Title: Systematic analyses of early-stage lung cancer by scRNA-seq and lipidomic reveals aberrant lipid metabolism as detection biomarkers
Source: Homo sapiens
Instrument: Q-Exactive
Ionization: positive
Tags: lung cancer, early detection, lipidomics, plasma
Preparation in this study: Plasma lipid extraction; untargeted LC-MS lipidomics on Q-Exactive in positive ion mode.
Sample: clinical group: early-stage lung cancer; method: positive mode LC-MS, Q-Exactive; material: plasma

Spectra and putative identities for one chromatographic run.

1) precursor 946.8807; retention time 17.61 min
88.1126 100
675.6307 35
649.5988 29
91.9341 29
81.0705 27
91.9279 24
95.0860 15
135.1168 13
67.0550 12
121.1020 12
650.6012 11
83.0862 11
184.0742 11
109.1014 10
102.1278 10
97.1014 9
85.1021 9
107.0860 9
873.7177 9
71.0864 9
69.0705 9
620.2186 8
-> The ion is C60H116NO6+. Class: Glycerolipids.
Annotated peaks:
67.0550: C5H7+
69.0705: C5H9+
71.0864: C5H11+
81.0705: C6H9+
83.0862: C6H11+
85.1021: C6H13+
95.0860: C7H11+
97.1014: C7H13+
107.0860: C8H11+
109.1014: C8H13+
121.1020: C9H13+
135.1168: C10H15+
675.6307: C44H83O4+

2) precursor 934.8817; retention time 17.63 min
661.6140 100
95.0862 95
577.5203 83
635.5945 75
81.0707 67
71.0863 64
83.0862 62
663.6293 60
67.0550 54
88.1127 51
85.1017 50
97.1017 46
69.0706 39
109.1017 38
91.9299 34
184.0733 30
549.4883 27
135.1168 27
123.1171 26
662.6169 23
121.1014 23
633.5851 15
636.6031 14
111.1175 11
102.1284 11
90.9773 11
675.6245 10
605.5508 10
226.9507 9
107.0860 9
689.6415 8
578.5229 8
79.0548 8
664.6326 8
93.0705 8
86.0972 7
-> Level 4: C59H116NO6+.
Annotated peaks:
67.0550: C5H7+
69.0706: C5H9+
71.0863: C5H11+
79.0548: C6H7+
81.0707: C6H9+
83.0862: C6H11+
85.1017: C6H13+
86.0972: C5H12N+
88.1127: C5H14N+
93.0705: C7H9+
95.0862: C7H11+
97.1017: C7H13+
102.1284: C6H16N+
107.0860: C8H11+
109.1017: C8H13+
111.1175: C8H15+
121.1014: C9H13+
123.1171: C9H15+
135.1168: C10H15+
549.4883: C35H65O4+
577.5203: C37H69O4+
605.5508: C39H73O4+
633.5851: C41H77O4+
661.6140: C43H81O4+
663.6293: C43H83O4+

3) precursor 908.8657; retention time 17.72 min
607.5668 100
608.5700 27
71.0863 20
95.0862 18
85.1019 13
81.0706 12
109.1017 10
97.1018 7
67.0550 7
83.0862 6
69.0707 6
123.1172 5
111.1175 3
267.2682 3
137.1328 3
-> triacylglycerol; TG 54:0; C57H110O6; [M+NH4]+.
Annotated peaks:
67.0550: C5H7+
69.0707: C5H9+
71.0863: C5H11+
81.0706: C6H9+
83.0862: C6H11+
85.1019: C6H13+
95.0862: C7H11+
97.1018: C7H13+
109.1017: C8H13+
123.1172: C9H15+
607.5668: C39H75O4+

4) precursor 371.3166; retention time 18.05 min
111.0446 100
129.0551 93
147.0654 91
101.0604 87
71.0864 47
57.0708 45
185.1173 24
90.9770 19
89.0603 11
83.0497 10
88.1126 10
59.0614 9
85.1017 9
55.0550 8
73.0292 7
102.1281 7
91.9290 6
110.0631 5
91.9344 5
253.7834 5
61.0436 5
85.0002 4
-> Tentative: Di(2-ethylhexyl) adipate (C22H42O4, [M+H]+), C(CCC)C(CC)COC(=O)CCCCC(=O)OCC(CC)CCCC, or a close isomer.
Annotated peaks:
55.0550: C4H7+
57.0708: C4H9+
71.0864: C5H11+
83.0497: C5H7O+
101.0604: C5H9O2+
111.0446: C6H7O2+
129.0551: C6H9O3+
147.0654: C6H11O4+

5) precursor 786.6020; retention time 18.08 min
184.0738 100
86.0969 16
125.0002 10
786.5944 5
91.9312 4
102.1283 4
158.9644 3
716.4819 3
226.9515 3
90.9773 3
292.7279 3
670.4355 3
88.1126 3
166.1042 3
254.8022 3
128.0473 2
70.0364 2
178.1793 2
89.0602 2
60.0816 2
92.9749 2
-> PC 36:2, C44H84NO8P, [M+H]+; phosphatidylcholine by its class-specific fragments.
Annotated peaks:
86.0969: C5H12N+
125.0002: C2H6O4P+
